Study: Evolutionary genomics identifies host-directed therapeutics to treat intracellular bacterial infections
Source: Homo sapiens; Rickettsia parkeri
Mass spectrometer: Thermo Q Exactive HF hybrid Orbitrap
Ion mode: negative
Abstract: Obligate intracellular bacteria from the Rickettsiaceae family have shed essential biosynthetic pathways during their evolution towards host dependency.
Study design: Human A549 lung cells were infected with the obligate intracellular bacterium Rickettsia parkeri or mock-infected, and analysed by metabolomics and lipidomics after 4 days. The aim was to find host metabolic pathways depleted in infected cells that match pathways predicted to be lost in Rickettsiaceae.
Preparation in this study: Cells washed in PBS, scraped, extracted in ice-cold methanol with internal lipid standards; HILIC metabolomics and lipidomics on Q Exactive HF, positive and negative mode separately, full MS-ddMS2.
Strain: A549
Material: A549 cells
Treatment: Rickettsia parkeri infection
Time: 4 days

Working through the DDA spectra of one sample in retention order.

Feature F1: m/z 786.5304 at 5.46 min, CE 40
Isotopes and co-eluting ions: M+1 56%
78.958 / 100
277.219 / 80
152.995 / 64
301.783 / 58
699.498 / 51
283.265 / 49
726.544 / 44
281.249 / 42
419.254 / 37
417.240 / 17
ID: Lipid: PS 18:1_18:1 (C42H78NO10P, [M-H]-). Chain lengths come from the fragments; sn-positions and double-bond positions are open.
Assigned peaks: 152.995 C3H6O5P-; 281.249 C18H33O2-; 283.265 C18H35O2-; 417.240 C21H38O6P-

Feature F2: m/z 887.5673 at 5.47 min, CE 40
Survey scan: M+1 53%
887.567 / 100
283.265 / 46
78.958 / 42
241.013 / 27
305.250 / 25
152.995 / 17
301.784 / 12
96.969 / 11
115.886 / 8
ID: Lipid: PI 18:0_20:3 (C47H85O13P, [M-H]-). Double-bond positions are not determined.
Assigned peaks: 96.969 H2O4P-; 152.995 C3H6O5P-; 283.265 C18H35O2-; 887.567 C47H84O13P- precursor

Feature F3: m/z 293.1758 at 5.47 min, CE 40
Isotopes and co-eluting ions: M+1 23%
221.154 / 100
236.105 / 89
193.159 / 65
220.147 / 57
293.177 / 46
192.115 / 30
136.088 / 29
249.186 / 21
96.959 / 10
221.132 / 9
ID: Formula only (level 4): ion C17H25O4-; adduct uncertain.
Assigned peaks: 136.088 C9H12O-•; 192.115 C12H16O2-•; 193.159 C13H21O- (loss of C4H4O3); 220.147 C14H20O2-•; 221.154 C14H21O2- (loss of C3H4O2); 236.105 C13H16O4-•; 249.186 C16H25O2- (loss of CO2); 293.177 C17H25O4- precursor

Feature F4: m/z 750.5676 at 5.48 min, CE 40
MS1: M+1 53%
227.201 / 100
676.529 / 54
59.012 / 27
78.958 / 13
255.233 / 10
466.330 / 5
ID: Likely formula C38H78NO7P ([M+CH3COO]-, ion C40H81NO9P-). Class: Glycerophospholipids. (p = 0.98).
Assigned peaks: 227.201 C14H27O2-; 255.233 C16H31O2-; 466.330 C23H49NO6P-; 676.529 C37H75NO7P- (loss of C3H6O2)

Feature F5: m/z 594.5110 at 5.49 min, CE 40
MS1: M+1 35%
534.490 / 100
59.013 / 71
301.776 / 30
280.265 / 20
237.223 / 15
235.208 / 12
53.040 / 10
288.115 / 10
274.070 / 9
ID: Composition C36H68NO5-; not identified further. (p = 1.00).
Assigned peaks: 53.040 C4H5-; 237.223 C16H29O-; 280.265 C18H34NO-; 534.490 C34H64NO3- (loss of C2H4O2)

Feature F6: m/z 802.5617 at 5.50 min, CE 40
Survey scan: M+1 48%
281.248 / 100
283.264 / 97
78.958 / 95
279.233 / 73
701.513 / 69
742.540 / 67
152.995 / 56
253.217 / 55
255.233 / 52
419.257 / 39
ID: [M+HCOO]- of PC 34:2, C42H80NO8P (rule-based lipid annotation). Sum composition; the individual chains are not resolved.
Assigned peaks: 152.995 C3H6O5P-; 253.217 C16H29O2-; 255.233 C16H31O2-; 279.233 C18H31O2-; 281.248 C18H33O2-; 283.264 C18H35O2-; 419.257 C21H40O6P-; 701.513 C39H74O8P- (loss of C4H7NO2); 742.540 C41H77NO8P- (loss of C2H4O2)

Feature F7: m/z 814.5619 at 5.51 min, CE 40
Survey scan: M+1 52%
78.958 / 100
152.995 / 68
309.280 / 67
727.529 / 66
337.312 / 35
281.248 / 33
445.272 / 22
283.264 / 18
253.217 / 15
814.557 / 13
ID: phosphatidylserine; PS 38:2; C44H82NO10P; [M-H]-. Only the total of carbons and double bonds is known.
Assigned peaks: 152.995 C3H6O5P-; 253.217 C16H29O2-; 281.248 C18H33O2-; 283.264 C18H35O2-; 309.280 C20H37O2-; 445.272 C23H42O6P-; 727.529 C41H76O8P- (loss of C3H5NO2); 814.557 C44H81NO10P- precursor

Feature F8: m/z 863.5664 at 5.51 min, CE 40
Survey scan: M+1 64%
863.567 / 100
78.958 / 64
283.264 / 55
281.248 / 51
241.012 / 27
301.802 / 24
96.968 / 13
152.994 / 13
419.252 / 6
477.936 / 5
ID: Head-group and chain ions give phosphatidylinositol: PI 18:0_18:1, C45H85O13P, [M-H]-. Chain lengths come from the fragments; sn-positions and double-bond positions are open.
Assigned peaks: 241.012 C6H10O8P-; 281.248 C18H33O2-; 283.264 C18H35O2-; 863.567 C45H84O13P- precursor

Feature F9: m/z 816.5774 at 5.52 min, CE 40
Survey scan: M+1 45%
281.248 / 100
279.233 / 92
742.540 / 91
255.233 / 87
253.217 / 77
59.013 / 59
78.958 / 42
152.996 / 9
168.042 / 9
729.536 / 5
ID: [M+CH3COO]- of PC 34:2, C42H80NO8P (rule-based lipid annotation).
Assigned peaks: 152.996 C3H6O5P-; 168.042 C4H11NO4P-; 253.217 C16H29O2-; 255.233 C16H31O2-; 279.233 C18H31O2-; 281.248 C18H33O2-; 742.540 C41H77NO8P- (loss of C3H6O2)

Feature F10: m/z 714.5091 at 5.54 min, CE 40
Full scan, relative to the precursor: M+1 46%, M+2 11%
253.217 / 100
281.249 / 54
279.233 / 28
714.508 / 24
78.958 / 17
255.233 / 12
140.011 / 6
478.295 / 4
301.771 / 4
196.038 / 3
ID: Lipid: PE 16:1_18:1 (C39H74NO8P, [M-H]-). Double-bond positions are not determined.
Assigned peaks: 140.011 C2H7NO4P-; 253.217 C16H29O2-; 255.233 C16H31O2-; 279.233 C18H31O2-; 281.249 C18H33O2-; 714.508 C39H73NO8P- precursor

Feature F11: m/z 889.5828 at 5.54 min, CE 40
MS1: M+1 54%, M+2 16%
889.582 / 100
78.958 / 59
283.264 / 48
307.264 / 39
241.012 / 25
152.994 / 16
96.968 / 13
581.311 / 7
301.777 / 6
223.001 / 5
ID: Fragments are those of a phosphatidylinositol. Mass fits PI 18:0_20:2, C47H87O13P, as [M-H]-. Double-bond positions are not determined.
Assigned peaks: 223.001 C6H8O7P-; 241.012 C6H10O8P-; 283.264 C18H35O2-; 307.264 C20H35O2-; 889.582 C47H86O13P- precursor

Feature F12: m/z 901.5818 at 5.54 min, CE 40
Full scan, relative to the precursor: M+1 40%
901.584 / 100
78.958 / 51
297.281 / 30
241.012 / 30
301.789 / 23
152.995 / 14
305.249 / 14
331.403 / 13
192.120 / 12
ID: phosphatidylinositol; PI 19:0_20:3; C48H87O13P; [M-H]-. Chain lengths come from the fragments; sn-positions and double-bond positions are open.
Assigned peaks: 78.958 O3P-; 152.995 C3H6O5P-; 241.012 C6H10O8P-; 305.249 C20H33O2-; 901.584 C48H86O13P- precursor
